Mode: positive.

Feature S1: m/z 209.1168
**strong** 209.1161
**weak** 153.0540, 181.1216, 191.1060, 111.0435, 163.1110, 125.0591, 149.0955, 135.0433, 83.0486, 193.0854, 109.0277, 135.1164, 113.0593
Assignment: The ion is C12H17O3+. (p = 1.00). Eluted at 8.1 min.
Assigned peaks: 83.0486 C5H7O+ loss of C7H10O2 | 109.0277 C6H5O2+ loss of C6H12O | 111.0435 C6H7O2+ loss of C6H10O | 113.0593 C6H9O2+ loss of C6H8O | 125.0591 C7H9O2+ loss of C5H8O | 135.0433 C8H7O2+ loss of C4H10O | 135.1164 C10H15+ loss of C2H2O3 | 149.0955 C10H13O+ loss of C2H4O2 | 153.0540 C8H9O3+ loss of C4H8 | 163.1110 C11H15O+ loss of CH2O2 | 181.1216 C11H17O2+ loss of CO | 191.1060 C12H15O2+ loss of H2O | 193.0854 C11H13O3+ loss of CH4 | 209.1161 precursor

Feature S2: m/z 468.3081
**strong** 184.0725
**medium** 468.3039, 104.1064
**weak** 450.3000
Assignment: lysophosphatidylcholine; LPC 14:0; C22H46NO7P; [M+H]+. Branching and the place of the chain on the backbone are not determined. Eluted at 8.7 min.
Assigned peaks: 104.1064 C5H14NO+ | 184.0725 C5H15NO4P+ | 468.3039 precursor

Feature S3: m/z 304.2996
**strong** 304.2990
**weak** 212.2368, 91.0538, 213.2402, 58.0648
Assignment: Benzododecinium, CCCCCCCCCCCC[N+](C)(C)Cc1ccccc1 or a close isomer (C21H38N, [M]+). Class: Benzene and substituted derivatives. (p = 0.97). Eluted at 8.8 min.
Assigned peaks: 58.0648 C3H8N+ | 91.0538 C7H7+ | 212.2368 C14H30N+ loss of C7H8 | 304.2990 precursor
Candidates for C21H38N [M]+, with the chance of each: Benzododecinium, CCCCCCCCCCCC[N+](C)(C)Cc1ccccc1: 0.97 | none of these: 0.03

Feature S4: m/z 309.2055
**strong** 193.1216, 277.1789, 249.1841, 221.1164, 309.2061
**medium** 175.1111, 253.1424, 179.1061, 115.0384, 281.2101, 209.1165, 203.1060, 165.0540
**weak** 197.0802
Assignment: The ion is C18H29O4+. (p = 0.93). Eluted at 8.8 min.
Assigned peaks: 115.0384 C5H7O3+ loss of C13H22O | 165.0540 C9H9O3+ loss of C9H20O | 175.1111 C12H15O+ loss of C6H14O3 | 179.1061 C11H15O2+ loss of C7H14O2 | 193.1216 C12H17O2+ loss of C6H12O2 | 197.0802 C10H13O4+ loss of C8H16 | 209.1165 C12H17O3+ loss of C6H12O | 221.1164 C13H17O3+ loss of C5H12O | 249.1841 C16H25O2+ loss of C2H4O2 | 253.1424 C14H21O4+ loss of C4H8 | 277.1789 C17H25O3+ loss of CH4O | 281.2101 C17H29O3+ loss of CO | 309.2061 precursor

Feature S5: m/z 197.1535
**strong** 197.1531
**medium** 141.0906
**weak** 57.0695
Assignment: Likely formula C12H20O2 ([M+H]+, ion C12H21O2+). (p = 0.90). Eluted at 8.9 min.
Assigned peaks: 57.0695 C4H9+ loss of C8H12O2 | 141.0906 C8H13O2+ loss of C4H8 | 197.1531 precursor

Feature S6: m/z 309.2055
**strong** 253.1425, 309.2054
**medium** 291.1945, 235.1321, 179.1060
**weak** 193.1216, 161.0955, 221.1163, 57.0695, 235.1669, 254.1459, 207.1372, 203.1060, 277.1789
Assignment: The ion is C18H29O4+. (p = 0.98). Eluted at 9.1 min.
Assigned peaks: 57.0695 C4H9+ | 161.0955 C11H13O+ loss of C7H16O3 | 179.1060 C11H15O2+ loss of C7H14O2 | 193.1216 C12H17O2+ loss of C6H12O2 | 207.1372 C13H19O2+ loss of C5H10O2 | 221.1163 C13H17O3+ loss of C5H12O | 235.1321 C14H19O3+ loss of C4H10O | 253.1425 C14H21O4+ loss of C4H8 | 277.1789 C17H25O3+ loss of CH4O | 291.1945 C18H27O3+ loss of H2O | 309.2054 precursor

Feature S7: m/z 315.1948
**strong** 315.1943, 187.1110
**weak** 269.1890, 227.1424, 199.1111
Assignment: C20H26O3, seen as [M+H]+. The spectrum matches 1,4a-dimethyl-9-oxo-7-propan-2-yl-3,4,10,10a-tetrahydro-2H-phenanthrene-1-carboxylic acid, CC1(C(=O)O)CCCC2(C)c3ccc(C(C)C)cc3C(=O)CC12 (MSI level 2). Regioisomers cannot be ruled out by MS2. Belongs to Prenol lipids. Eluted at 9.1 min.
Assigned peaks: 187.1110 C13H15O+ loss of C7H12O2 | 199.1111 C14H15O+ loss of C6H12O2 | 227.1424 C16H19O+ loss of C4H8O2 | 269.1890 C19H25O+ loss of CH2O2 | 315.1943 precursor

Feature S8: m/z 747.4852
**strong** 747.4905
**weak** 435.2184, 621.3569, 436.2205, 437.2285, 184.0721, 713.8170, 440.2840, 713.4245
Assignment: Not annotated. Eluted at 9.2 min.

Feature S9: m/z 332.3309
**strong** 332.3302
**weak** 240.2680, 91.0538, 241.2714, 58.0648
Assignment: Benzyl-dimethyl-tetradecylammonium, CCCCCCCCCCCCCC[N+](C)(C)Cc1ccccc1 or a close isomer (C23H42N, [M]+). Class: Benzene and substituted derivatives. (p = 0.96). Eluted at 9.2 min.
Assigned peaks: 58.0648 C3H8N+ | 91.0538 C7H7+ | 240.2680 C16H34N+ loss of C7H8 | 332.3302 precursor
Candidates for C23H42N [M]+, with the chance of each: Benzyl-dimethyl-tetradecylammonium, CCCCCCCCCCCCCC[N+](C)(C)Cc1ccccc1: 0.96 | none of these: 0.04

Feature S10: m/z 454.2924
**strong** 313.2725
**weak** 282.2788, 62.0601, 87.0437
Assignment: Level 3: LPE 16:0 | C21H44NO7P | [M+H]+. The spectrum gives chain length, not branching or attachment site. Eluted at 9.3 min.
Assigned peaks: 62.0601 C2H8NO+ | 87.0437 C4H7O2+ | 282.2788 C18H36NO+ loss of C3H9O6P | 313.2725 C19H37O3+ loss of C2H8NO4P

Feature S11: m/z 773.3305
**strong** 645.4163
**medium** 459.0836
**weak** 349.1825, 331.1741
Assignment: No annotation. Eluted at 9.3 min.

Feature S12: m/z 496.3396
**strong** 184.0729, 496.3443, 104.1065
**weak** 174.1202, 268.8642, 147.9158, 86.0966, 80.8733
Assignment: lysophosphatidylcholine; LPC 16:0; C24H50NO7P; [M+H]+. Eluted at 9.3 min.
Assigned peaks: 86.0966 C5H12N+ | 104.1065 C5H14NO+ | 184.0729 C5H15NO4P+

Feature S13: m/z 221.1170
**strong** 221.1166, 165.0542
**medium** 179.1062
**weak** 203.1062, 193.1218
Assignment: The ion is C13H17O3+. (p = 1.00). Eluted at 9.4 min.
Assigned peaks: 165.0542 C9H9O3+ loss of C4H8 | 179.1062 C11H15O2+ loss of C2H2O | 193.1218 C12H17O2+ loss of CO | 203.1062 C13H15O2+ loss of H2O | 221.1166 precursor

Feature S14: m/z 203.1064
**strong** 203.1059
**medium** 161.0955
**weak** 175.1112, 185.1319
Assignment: The ion is C13H15O2+. (p = 1.00). Eluted at 9.5 min.
Assigned peaks: 161.0955 C11H13O+ loss of C2H2O | 175.1112 C12H15O+ loss of CO | 203.1059 precursor

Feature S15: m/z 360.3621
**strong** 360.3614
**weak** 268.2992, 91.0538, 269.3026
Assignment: Cetalkonium, CCCCCCCCCCCCCCCC[N+](C)(C)Cc1ccccc1 or a close isomer (C25H46N, [M]+). Class: Benzene and substituted derivatives. (p = 0.97). Eluted at 9.6 min.
Assigned peaks: 91.0538 C7H7+ | 268.2992 C18H38N+ loss of C7H8 | 360.3614 precursor
Candidates for C25H46N [M]+, with the chance of each: Cetalkonium, CCCCCCCCCCCCCCCC[N+](C)(C)Cc1ccccc1: 0.97 | none of these: 0.03

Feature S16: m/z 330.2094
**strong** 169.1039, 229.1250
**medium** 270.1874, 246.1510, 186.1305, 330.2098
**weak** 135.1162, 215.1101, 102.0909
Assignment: Likely formula C17H31NO3S ([M+H]+, ion C17H32NO3S+). Class: Carboxylic acids and derivatives. (p = 0.92). Eluted at 9.7 min.
Assigned peaks: 102.0909 C5H12NO+ | 135.1162 C10H15+ loss of C7H17NO3S | 169.1039 C10H17S+ loss of C7H15NO3 | 186.1305 C10H20NS+ loss of C7H12O3 | 229.1250 C12H21O2S+ loss of C5H11NO | 246.1510 C12H24NO2S+ loss of C5H8O | 270.1874 C15H28NOS+ loss of C2H4O2 | 330.2098 precursor

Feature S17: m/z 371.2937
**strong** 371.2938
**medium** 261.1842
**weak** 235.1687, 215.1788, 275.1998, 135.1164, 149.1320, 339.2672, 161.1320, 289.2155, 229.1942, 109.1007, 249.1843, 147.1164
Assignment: The ion is C25H39O2+. Class: Steroids and steroid derivatives. (p = 1.00). Eluted at 9.8 min.
Assigned peaks: 109.1007 C8H13+ | 135.1164 C10H15+ | 147.1164 C11H15+ | 149.1320 C11H17+ | 161.1320 C12H17+ | 215.1788 C16H23+ loss of C9H16O2 | 229.1942 C17H25+ loss of C8H14O2 | 235.1687 C15H23O2+ loss of C10H16 | 249.1843 C16H25O2+ loss of C9H14 | 261.1842 C17H25O2+ loss of C8H14 | 275.1998 C18H27O2+ loss of C7H12 | 289.2155 C19H29O2+ loss of C6H10 | 339.2672 C24H35O+ loss of CH4O | 371.2938 precursor

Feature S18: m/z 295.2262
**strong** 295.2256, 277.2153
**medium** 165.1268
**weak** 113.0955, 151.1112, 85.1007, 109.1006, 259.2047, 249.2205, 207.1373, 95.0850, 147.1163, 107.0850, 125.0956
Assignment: The ion is C18H31O3+. Class: Fatty Acyls. (p = 1.00). Eluted at 9.9 min.
Assigned peaks: 85.1007 C6H13+ | 95.0850 C7H11+ | 107.0850 C8H11+ loss of C10H20O3 | 109.1006 C8H13+ loss of C10H18O3 | 113.0955 C7H13O+ loss of C11H18O2 | 125.0956 C8H13O+ loss of C10H18O2 | 147.1163 C11H15+ loss of C7H16O3 | 151.1112 C10H15O+ loss of C8H16O2 | 165.1268 C11H17O+ loss of C7H14O2 | 207.1373 C13H19O2+ loss of C5H12O | 249.2205 C17H29O+ loss of CH2O2 | 259.2047 C18H27O+ loss of 2 H2O | 277.2153 C18H29O2+ loss of H2O | 295.2256 precursor

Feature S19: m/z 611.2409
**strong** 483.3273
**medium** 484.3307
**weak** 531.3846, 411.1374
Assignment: No annotation. Eluted at 9.9 min.

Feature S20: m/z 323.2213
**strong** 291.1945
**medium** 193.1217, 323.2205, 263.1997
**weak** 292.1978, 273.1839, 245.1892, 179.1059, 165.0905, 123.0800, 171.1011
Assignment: The ion is C19H31O4+. (p = 0.92). Eluted at 10.0 min.
Assigned peaks: 123.0800 C8H11O+ | 165.0905 C10H13O2+ loss of C9H18O2 | 171.1011 C9H15O3+ loss of C10H16O | 179.1059 C11H15O2+ loss of C8H16O2 | 193.1217 C12H17O2+ loss of C7H14O2 | 245.1892 C17H25O+ loss of C2H6O3 | 263.1997 C17H27O2+ loss of C2H4O2 | 273.1839 C18H25O2+ loss of CH6O2 | 291.1945 C18H27O3+ loss of CH4O | 323.2205 precursor

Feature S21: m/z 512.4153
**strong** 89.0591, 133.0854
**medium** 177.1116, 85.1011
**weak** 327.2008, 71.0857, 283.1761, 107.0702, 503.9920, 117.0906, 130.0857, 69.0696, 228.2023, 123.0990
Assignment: Likely formula C26H54O8 ([M+NH4]+, ion C26H58NO8+). Class: Organooxygen compounds. (p = 0.92). Eluted at 10.1 min.
Assigned peaks: 69.0696 C5H9+ | 71.0857 C5H11+ | 85.1011 C6H13+ | 89.0591 C4H9O2+ | 107.0702 C4H11O3+ | 117.0906 C6H13O2+ | 177.1116 C8H17O4+ | 327.2008 C14H31O8+ loss of C12H27N
Candidates for C26H54O8 [M+NH4]+, with the chance of each: Dodecylheptaglycol, CCCCCCCCCCCCOCCOCCOCCOCCOCCOCCOCCO: 0.32 | CCCCCCCCCCC(C)OCCOCCOCCOCCOCCOCCOCCO (in silico): 0.04 | none of these: 0.64

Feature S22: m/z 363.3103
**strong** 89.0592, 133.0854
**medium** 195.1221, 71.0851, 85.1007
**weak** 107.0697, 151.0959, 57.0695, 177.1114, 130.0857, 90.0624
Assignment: Level 3: C20H42O5 | [M+H]+ | 3,6,9,12-Tetraoxatetracosan-1-ol or isomer | C(CCC)CCCCCCCCOCCOCCOCCOCCO Chain, branch and double-bond positions are not determined. Eluted at 10.2 min.
Assigned peaks: 57.0695 C4H9+ | 71.0851 C5H11+ | 85.1007 C6H13+ | 107.0697 C4H11O3+ | 151.0959 C6H15O4+ | 195.1221 C8H19O5+ loss of C12H24

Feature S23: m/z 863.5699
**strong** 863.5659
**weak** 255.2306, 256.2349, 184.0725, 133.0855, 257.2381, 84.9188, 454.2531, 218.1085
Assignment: Not annotated. Eluted at 10.2 min.

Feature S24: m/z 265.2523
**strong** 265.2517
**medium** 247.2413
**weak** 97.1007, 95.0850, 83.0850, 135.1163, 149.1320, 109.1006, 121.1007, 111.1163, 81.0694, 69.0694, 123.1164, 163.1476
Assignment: The ion is C18H33O+. Class: Fatty Acyls. (p = 1.00). Eluted at 10.6 min.
Assigned peaks: 69.0694 C5H9+ loss of C13H24O | 81.0694 C6H9+ loss of C12H24O | 83.0850 C6H11+ loss of C12H22O | 95.0850 C7H11+ loss of C11H22O | 97.1007 C7H13+ loss of C11H20O | 109.1006 C8H13+ loss of C10H20O | 111.1163 C8H15+ loss of C10H18O | 121.1007 C9H13+ loss of C9H20O | 123.1164 C9H15+ loss of C9H18O | 135.1163 C10H15+ loss of C8H18O | 149.1320 C11H17+ loss of C7H16O | 163.1476 C12H19+ loss of C6H14O | 247.2413 C18H31+ loss of H2O | 265.2517 precursor

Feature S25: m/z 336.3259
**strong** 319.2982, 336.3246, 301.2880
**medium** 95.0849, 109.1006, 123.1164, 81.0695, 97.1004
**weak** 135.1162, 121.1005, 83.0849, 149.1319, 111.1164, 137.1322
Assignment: The ion is C22H42NO+. (p = 0.98). Eluted at 10.7 min.
Assigned peaks: 81.0695 C6H9+ | 83.0849 C6H11+ | 95.0849 C7H11+ | 97.1004 C7H13+ | 109.1006 C8H13+ | 111.1164 C8H15+ | 121.1005 C9H13+ | 123.1164 C9H15+ | 135.1162 C10H15+ | 137.1322 C10H17+ loss of C12H25NO | 149.1319 C11H17+ loss of C11H25NO | 301.2880 C22H37+ loss of H2O + NH3 | 319.2982 C22H39O+ loss of NH3 | 336.3246 precursor

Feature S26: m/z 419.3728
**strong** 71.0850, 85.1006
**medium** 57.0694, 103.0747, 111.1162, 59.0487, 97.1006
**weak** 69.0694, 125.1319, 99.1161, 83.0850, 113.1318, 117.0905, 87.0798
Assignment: Likely formula C24H50O5 ([M+H]+, ion C24H51O5+). Class: Organooxygen compounds. (p = 0.93). Eluted at 10.9 min.
Assigned peaks: 57.0694 C4H9+ | 59.0487 C3H7O+ | 69.0694 C5H9+ | 71.0850 C5H11+ | 83.0850 C6H11+ | 85.1006 C6H13+ | 87.0798 C5H11O+ | 97.1006 C7H13+ | 99.1161 C7H15+ | 103.0747 C5H11O2+ | 111.1162 C8H15+ | 113.1318 C8H17+ | 117.0905 C6H13O2+ | 125.1319 C9H17+
Candidates for C24H50O5 [M+H]+, with the chance of each: CCCCCCCCCCCCOCC(C)OCC(C)OCC(C)OCC(C)O: 0.09 | CCCCCCCCCCCCCOCC(C)OCC(C)OCC(C)OCCO (in silico): 0.03 | none of these: 0.88

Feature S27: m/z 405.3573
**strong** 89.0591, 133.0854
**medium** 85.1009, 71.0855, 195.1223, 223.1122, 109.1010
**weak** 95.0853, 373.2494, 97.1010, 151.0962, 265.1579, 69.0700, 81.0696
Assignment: Likely formula C23H48O5 ([M+H]+, ion C23H49O5+). Class: Organooxygen compounds. (p = 0.94). Eluted at 11.0 min.
Assigned peaks: 69.0700 C5H9+ | 71.0855 C5H11+ | 81.0696 C6H9+ | 85.1009 C6H13+ | 95.0853 C7H11+ | 97.1010 C7H13+ | 109.1010 C8H13+ | 151.0962 C6H15O4+ | 195.1223 C8H19O5+
Candidates for C23H48O5 [M+H]+, with the chance of each: 2-[2-[2-(2-pentadecoxyethoxy)ethoxy]ethoxy]ethanol, CCCCCCCCCCCCCCCOCCOCCOCCOCCO: 0.30 | CC(C)CCCC(C)CCCC(C)CCOCCOCCOCCOCCO: 0.04 | none of these: 0.66

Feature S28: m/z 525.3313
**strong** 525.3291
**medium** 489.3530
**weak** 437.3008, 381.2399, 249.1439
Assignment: Unknown. Eluted at 11.3 min.

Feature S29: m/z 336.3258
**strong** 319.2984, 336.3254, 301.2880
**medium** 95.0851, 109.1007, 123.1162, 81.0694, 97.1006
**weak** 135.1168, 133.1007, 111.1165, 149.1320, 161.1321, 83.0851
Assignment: The ion is C22H42NO+. (p = 0.99). Eluted at 11.4 min.
Assigned peaks: 81.0694 C6H9+ | 83.0851 C6H11+ | 95.0851 C7H11+ | 97.1006 C7H13+ | 109.1007 C8H13+ | 111.1165 C8H15+ | 123.1162 C9H15+ | 135.1168 C10H15+ | 149.1320 C11H17+ loss of C11H25NO | 161.1321 C12H17+ loss of C10H25NO | 301.2880 C22H37+ loss of H2O + NH3 | 319.2984 C22H39O+ loss of NH3 | 336.3254 precursor

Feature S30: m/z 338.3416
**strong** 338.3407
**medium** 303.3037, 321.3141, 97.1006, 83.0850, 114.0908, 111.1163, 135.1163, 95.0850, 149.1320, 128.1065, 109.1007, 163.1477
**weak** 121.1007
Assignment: C22H43NO, seen as [M+H]+: FA 22:1 amide. Compound class: fatty acid amide. Eluted at 11.5 min.
Assigned peaks: 83.0850 C6H11+ | 95.0850 C7H11+ | 97.1006 C7H13+ | 109.1007 C8H13+ | 111.1163 C8H15+ | 114.0908 C6H12NO+ | 121.1007 C9H13+ | 128.1065 C7H14NO+ | 135.1163 C10H15+ | 149.1320 C11H17+ loss of C11H27NO | 163.1477 C12H19+ loss of C10H25NO | 303.3037 C22H39+ loss of H2O + NH3 | 321.3141 C22H41O+ loss of NH3 | 338.3407 precursor

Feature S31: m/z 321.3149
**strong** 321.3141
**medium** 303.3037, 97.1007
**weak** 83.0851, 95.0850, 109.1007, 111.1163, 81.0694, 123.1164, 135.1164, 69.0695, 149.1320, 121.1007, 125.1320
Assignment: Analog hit: FA 18:1 | [M+H-H2O]+ | delta +56.0626 | +C4H8. That gives C22H41O+. Suggests C4H8 more (longer chain). The scaffold is a hypothesis. Co-elutes with S30, which gives this ion as a fragment: possibly formed in the source. Eluted at 11.5 min.
Assigned peaks: 69.0695 C5H9+ | 81.0694 C6H9+ | 83.0851 C6H11+ | 95.0850 C7H11+ | 97.1007 C7H13+ | 109.1007 C8H13+ | 111.1163 C8H15+ | 121.1007 C9H13+ | 123.1164 C9H15+ loss of C13H26O | 125.1320 C9H17+ loss of C13H24O | 135.1164 C10H15+ loss of C12H26O | 149.1320 C11H17+ loss of C11H24O | 303.3037 C22H39+ loss of H2O | 321.3141 precursor

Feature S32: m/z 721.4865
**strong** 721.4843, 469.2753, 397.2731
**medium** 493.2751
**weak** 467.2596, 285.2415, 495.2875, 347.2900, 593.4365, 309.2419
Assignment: Not annotated. Eluted at 11.7 min.

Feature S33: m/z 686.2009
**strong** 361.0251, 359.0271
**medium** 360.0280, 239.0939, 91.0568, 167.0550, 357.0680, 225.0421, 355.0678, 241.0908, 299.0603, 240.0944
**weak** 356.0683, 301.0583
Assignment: Not annotated. Eluted at 12.0 min.

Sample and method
Source given for the study: environmental samples
Acquired on: LTQ Orbitrap Elite
Material: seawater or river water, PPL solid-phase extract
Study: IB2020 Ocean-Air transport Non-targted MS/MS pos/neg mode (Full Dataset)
